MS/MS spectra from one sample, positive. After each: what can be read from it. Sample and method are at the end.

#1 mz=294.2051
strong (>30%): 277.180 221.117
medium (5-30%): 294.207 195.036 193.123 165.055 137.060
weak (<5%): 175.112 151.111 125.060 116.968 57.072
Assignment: Ion formula C17H28NO3+; adduct and structure open. Retention 0.9 min.
Peak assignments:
- 294.207 = C17H28NO3+ (precursor)
- 277.180 = C17H25O3+ (NH3 lost)
- 221.117 = C13H17O3+ (C4H11N lost)
- 193.123 = C12H17O2+ (C5H11NO lost)
- 165.055 = C9H9O3+ (C8H19N lost)
- 137.060 = C8H9O2+ (C9H19NO lost)

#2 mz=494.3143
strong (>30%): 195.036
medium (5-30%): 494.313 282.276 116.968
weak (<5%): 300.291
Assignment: No annotation. Retention 2.1 min.

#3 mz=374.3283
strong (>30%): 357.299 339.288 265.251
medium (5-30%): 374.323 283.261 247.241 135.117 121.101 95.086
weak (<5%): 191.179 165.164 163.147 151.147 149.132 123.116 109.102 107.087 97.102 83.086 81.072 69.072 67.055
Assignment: [M+NH4]+ of MG 18:1, C21H40O4. Retention 2.9 min.
Peak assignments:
- 374.323 = C21H44NO4+ (precursor)
- 357.299 = C21H41O4+ (NH3 lost)
- 339.288 = C21H39O3+ (H2O + NH3 lost)
- 265.251 = C18H33O+ (C3H11NO3 lost)
- 247.241 = C18H31+ (C3H13NO4 lost)
- 149.132 = C11H17+
- 135.117 = C10H15+
- 121.101 = C9H13+
- 95.086 = C7H11+

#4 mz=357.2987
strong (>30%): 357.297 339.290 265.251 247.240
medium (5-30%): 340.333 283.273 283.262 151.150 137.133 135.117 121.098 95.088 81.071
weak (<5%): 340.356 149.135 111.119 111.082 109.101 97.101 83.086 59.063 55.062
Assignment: C21H40O4, seen as [M+H]+: MG 18:1. Class: monoacylglycerol. Retention 3.2 min.
Peak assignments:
- 357.297 = C21H41O4+ (precursor)
- 339.290 = C21H39O3+ (H2O lost)
- 283.262 = C18H35O2+ (C3H6O2 lost)
- 265.251 = C18H33O+ (C3H8O3 lost)
- 137.133 = C10H17+
- 135.117 = C10H15+
- 109.101 = C8H13+
- 97.101 = C7H13+
- 83.086 = C6H11+
- 81.071 = C6H9+

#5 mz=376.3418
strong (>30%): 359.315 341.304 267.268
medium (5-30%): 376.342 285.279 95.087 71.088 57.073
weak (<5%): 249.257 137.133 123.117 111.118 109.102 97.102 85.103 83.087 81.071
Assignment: Likely formula C21H42O4 ([M+NH4]+, ion C21H46NO4+). Class: Glycerolipids. Retention 3.9 min.
Peak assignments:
- 376.342 = C21H46NO4+ (precursor)
- 359.315 = C21H43O4+ (NH3 lost)
- 341.304 = C21H41O3+ (H2O + NH3 lost)
- 285.279 = C18H37O2+ (C3H9NO2 lost)
- 267.268 = C18H35O+ (C3H11NO3 lost)
- 249.257 = C18H33+ (C3H13NO4 lost)
- 123.117 = C9H15+
- 109.102 = C8H13+
- 95.087 = C7H11+

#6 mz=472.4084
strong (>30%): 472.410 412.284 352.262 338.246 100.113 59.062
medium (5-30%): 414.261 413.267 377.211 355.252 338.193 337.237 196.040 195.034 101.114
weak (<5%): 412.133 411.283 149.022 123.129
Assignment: Not annotated. Retention 4.3 min.

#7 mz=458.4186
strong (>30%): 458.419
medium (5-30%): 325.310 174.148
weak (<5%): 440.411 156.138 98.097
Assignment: Likely formula C27H55NO4 ([M+H]+, ion C27H56NO4+). Class: Fatty Acyls. Retention 5.1 min.
Possible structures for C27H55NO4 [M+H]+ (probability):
- 10% CCCCCCCCCCCCCCCCCC(=O)OC(C)CN(CC(C)O)CC(C)O (in silico)
- 90% none of these
Peak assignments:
- 458.419 = C27H56NO4+ (precursor)
- 440.411 = C27H54NO3+ (H2O lost)
- 325.310 = C21H41O2+ (C6H15NO2 lost)
- 174.148 = C9H20NO2+
- 156.138 = C9H18NO+
- 98.097 = C6H12N+

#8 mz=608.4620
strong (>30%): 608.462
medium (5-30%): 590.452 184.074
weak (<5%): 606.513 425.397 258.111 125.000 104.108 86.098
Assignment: Level 3: LPC 24:0 | C32H66NO7P | [M+H]+. Retention 5.3 min.
Peak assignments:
- 608.462 = C32H67NO7P+ (precursor)
- 590.452 = C32H65NO6P+ (H2O lost)
- 425.397 = C27H53O3+ (C5H14NO4P lost)
- 184.074 = C5H15NO4P+
- 104.108 = C5H14NO+

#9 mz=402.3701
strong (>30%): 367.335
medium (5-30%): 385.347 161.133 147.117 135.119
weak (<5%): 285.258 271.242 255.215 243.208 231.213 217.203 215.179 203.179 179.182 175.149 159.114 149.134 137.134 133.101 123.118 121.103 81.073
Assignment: Ion formula C27H48NO+; adduct and structure open. Class: Steroids and steroid derivatives. Retention 5.4 min.
Peak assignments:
- 385.347 = C27H45O+ (NH3 lost)
- 367.335 = C27H43+ (H2O + NH3 lost)
- 175.149 = C13H19+
- 161.133 = C12H17+
- 147.117 = C11H15+

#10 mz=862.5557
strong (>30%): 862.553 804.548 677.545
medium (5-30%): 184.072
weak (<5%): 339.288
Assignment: Level 3: PS 42:7 | C48H80NO10P | [M+H]+. Retention 5.8 min.

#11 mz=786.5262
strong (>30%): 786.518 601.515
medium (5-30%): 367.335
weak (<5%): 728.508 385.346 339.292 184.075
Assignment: Lipid: PS 36:3 (C42H76NO10P, [M+H]+). Retention 5.8 min.
Peak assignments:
- 385.346 = C27H45O+
- 367.335 = C27H43+

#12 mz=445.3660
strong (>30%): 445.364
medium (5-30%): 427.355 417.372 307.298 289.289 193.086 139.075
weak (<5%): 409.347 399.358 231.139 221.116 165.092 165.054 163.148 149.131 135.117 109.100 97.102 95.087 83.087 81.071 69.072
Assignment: Ion formula C29H49O3+; adduct and structure open. Retention 6.0 min.
Peak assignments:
- 445.364 = C29H49O3+ (precursor)
- 427.355 = C29H47O2+ (H2O lost)
- 417.372 = C28H49O2+ (CO lost)
- 409.347 = C29H45O+ (2 H2O lost)
- 307.298 = C21H39O+ (C8H10O2 lost)
- 289.289 = C21H37+ (C8H12O3 lost)
- 231.139 = C15H19O2+
- 221.116 = C13H17O3+
- 193.086 = C11H13O3+
- 165.092 = C10H13O2+
- 165.054 = C9H9O3+
- 163.148 = C12H19+
- 149.131 = C11H17+
- 139.075 = C8H11O2+
- 135.117 = C10H15+
- 109.100 = C8H13+
- 97.102 = C7H13+
- 95.087 = C7H11+
- 81.071 = C6H9+

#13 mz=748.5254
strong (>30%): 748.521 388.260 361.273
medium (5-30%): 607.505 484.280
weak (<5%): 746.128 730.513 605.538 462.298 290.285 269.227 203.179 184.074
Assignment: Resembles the [M+H]+ spectrum of PE O-38:5 (m/z 752.5589); the precursor differs by -H4. Likely C43H74NO7P, observed as [M+H]+. The formula is firmer than the structure. Retention 6.4 min.
Peak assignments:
- 748.521 = C43H75NO7P+ (precursor)
- 484.280 = C25H43NO6P+
- 462.298 = C23H45NO6P+
- 388.260 = C20H39NO4P+
- 361.273 = C23H37O3+
- 290.285 = C20H36N+
- 269.227 = C20H29+
- 203.179 = C15H23+

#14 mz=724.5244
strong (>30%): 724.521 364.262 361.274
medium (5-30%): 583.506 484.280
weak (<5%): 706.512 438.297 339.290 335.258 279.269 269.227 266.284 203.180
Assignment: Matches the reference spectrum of PE O-36:5: C41H74NO7P, ion [M+H]+. Belongs to ether phosphatidylethanolamine. Retention 6.7 min.
Peak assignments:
- 724.521 = C41H75NO7P+ (precursor)
- 583.506 = C39H67O3+ (C2H8NO4P lost)
- 484.280 = C25H43NO6P+
- 438.297 = C21H45NO6P+
- 361.274 = C23H37O3+
- 279.269 = C19H35O+
- 269.227 = C20H29+
- 266.284 = C18H36N+
- 203.180 = C15H23+

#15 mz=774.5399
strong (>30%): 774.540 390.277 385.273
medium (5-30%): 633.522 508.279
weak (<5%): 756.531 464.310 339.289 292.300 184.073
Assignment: Likely formula C45H76NO7P ([M+H]+, ion C45H77NO7P+). Class: Glycerophospholipids. Retention 6.8 min.
Peak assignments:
- 774.540 = C45H77NO7P+ (precursor)
- 508.279 = C27H43NO6P+
- 339.289 = C21H39O3+

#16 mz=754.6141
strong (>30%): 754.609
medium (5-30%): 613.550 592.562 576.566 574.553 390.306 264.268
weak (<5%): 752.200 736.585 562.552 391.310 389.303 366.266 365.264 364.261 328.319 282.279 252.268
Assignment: Level 3: HexCer 18:1;O2/20:1 | C44H83NO8 | [M+H]+. Retention 7.3 min.
Peak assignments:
- 592.562 = C42H72O+•
- 576.566 = C42H72+•
- 574.553 = C38H72NO2+ (C6H12O6 lost)
- 562.552 = C41H70+•
- 391.310 = C24H41NO3+•
- 389.303 = C25H41O3+
- 328.319 = C20H42NO2+
- 282.279 = C18H36NO+
- 264.268 = C18H34N+
- 252.268 = C17H34N+

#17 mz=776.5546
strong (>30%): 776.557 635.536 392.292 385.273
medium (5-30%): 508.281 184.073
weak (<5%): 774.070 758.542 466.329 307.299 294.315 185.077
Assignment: Ion formula C45H79NO7P+; adduct and structure open. Class: Glycerophospholipids. Retention 7.3 min.
Peak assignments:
- 776.557 = C45H79NO7P+ (precursor)
- 508.281 = C27H43NO6P+
- 392.292 = C20H43NO4P+
- 307.299 = C21H39O+
- 294.315 = C20H40N+
- 184.073 = C5H15NO4P+

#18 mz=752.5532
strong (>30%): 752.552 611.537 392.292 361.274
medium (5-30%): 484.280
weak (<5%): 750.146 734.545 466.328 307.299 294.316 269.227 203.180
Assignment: C43H78NO7P, [M+H]+: PE O-38:5 or an isomer (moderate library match). Only the total of carbons and double bonds is known. (ether phosphatidylethanolamine). Retention 7.4 min.
Peak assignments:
- 752.552 = C43H79NO7P+ (precursor)
- 734.545 = C43H77NO6P+ (H2O lost)
- 466.328 = C23H49NO6P+
- 361.274 = C23H37O3+
- 307.299 = C21H39O+
- 294.316 = C20H40N+
- 203.180 = C15H23+

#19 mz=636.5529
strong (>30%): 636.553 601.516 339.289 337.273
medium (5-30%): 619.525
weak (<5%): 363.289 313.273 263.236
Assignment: Lipid: DG 18:1_18:2 (C39H70O5, [M+NH4]+). Retention 7.9 min.
Peak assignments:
- 636.553 = C39H74NO5+ (precursor)
- 601.516 = C39H69O4+ (H2O + NH3 lost)
- 363.289 = C23H39O3+
- 339.289 = C21H39O3+
- 337.273 = C21H37O3+
- 313.273 = C19H37O3+

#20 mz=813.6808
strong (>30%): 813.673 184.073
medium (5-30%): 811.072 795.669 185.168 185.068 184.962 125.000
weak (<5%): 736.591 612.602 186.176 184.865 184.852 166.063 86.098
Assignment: Lipid: SM 42:2;O2 (C47H93N2O6P, [M+H]+). Retention 7.9 min.
Peak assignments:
- 795.669 = C47H92N2O5P+ (H2O lost)
- 185.068 = C4H14N2O4P+
- 184.073 = C5H15NO4P+
- 125.000 = C2H6O4P+

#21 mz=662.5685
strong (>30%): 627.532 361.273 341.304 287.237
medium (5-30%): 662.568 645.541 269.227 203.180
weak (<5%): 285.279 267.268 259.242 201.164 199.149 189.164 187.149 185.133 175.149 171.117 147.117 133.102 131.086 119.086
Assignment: Lipid: DG 18:0_20:4 (C41H72O5, [M+NH4]+). Chain lengths come from the fragments; sn-positions and double-bond positions are open. Retention 8.1 min.
Peak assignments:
- 662.568 = C41H76NO5+ (precursor)
- 645.541 = C41H73O5+ (NH3 lost)
- 627.532 = C41H71O4+ (H2O + NH3 lost)
- 361.273 = C23H37O3+
- 341.304 = C21H41O3+
- 287.237 = C20H31O+
- 269.227 = C20H29+
- 203.180 = C15H23+
- 189.164 = C14H21+

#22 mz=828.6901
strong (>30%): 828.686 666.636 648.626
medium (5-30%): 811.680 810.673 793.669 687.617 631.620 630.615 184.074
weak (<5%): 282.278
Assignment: Likely formula C48H93NO9 ([M+H]+, ion C48H94NO9+). Class: Sphingolipids. Retention 8.1 min.
Peak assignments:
- 828.686 = C48H94NO9+ (precursor)
- 687.617 = C41H83O7+ (C7H11NO2 lost)
- 666.636 = C42H84NO4+ (C6H10O5 lost)
- 648.626 = C42H82NO3+ (C6H12O6 lost)
- 631.620 = C46H79+ (C2H15NO9 lost)
- 630.615 = C42H80NO2+ (C6H14O7 lost)
- 184.074 = C9H12O4+•

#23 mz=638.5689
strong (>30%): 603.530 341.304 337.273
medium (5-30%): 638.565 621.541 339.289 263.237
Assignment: Fragments are those of a diacylglycerol. Mass fits DG 36:2, C39H72O5, as [M+NH4]+. Sum composition; the individual chains are not resolved. Retention 8.2 min.
Peak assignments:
- 638.565 = C39H76NO5+ (precursor)
- 341.304 = C21H41O3+
- 339.289 = C21H39O3+
- 337.273 = C21H37O3+
- 263.237 = C18H31O+

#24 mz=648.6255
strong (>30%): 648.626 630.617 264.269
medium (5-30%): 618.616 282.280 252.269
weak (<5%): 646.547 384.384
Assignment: ceramide; Cer 18:1;O2/24:1; C42H81NO3; [M+H]+. Retention 8.3 min.
Peak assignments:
- 648.626 = C42H82NO3+ (precursor)
- 630.617 = C42H80NO2+ (H2O lost)
- 618.616 = C41H80NO2+ (CH2O lost)
- 384.384 = C24H50NO2+
- 282.280 = C18H36NO+
- 264.269 = C18H34N+
- 252.269 = C17H34N+

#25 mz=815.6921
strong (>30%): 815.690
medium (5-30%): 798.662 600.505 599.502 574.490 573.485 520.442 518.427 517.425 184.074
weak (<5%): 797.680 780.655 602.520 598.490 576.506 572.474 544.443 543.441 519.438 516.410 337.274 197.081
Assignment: SM 42:1;O2, C47H95N2O6P, [M+H]+; sphingomyelin by its class-specific fragments. Retention 9.5 min.
Peak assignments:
- 337.274 = C21H37O3+
- 184.074 = C5H15NO4P+

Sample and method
Species: Mus musculus
Study design: Male mice of three strains (BKS, BL6, BTBR) with wild-type or db/+ or ob/+ genotypes were fed a control diet or a 54% lard high-fat diet for about 32 weeks. Lipidomics of sciatic nerve was used to find lipid changes linked to diet-induced peripheral neuropathy.
Material: sciatic nerve
Treatment: high-fat diet (54% kcal lard)
Time: 36 weeks of age
Method: QTOF positive mode
Genotype: db/+ heterozygote
Strain: BL6 (C57BL/6J)
Dataset: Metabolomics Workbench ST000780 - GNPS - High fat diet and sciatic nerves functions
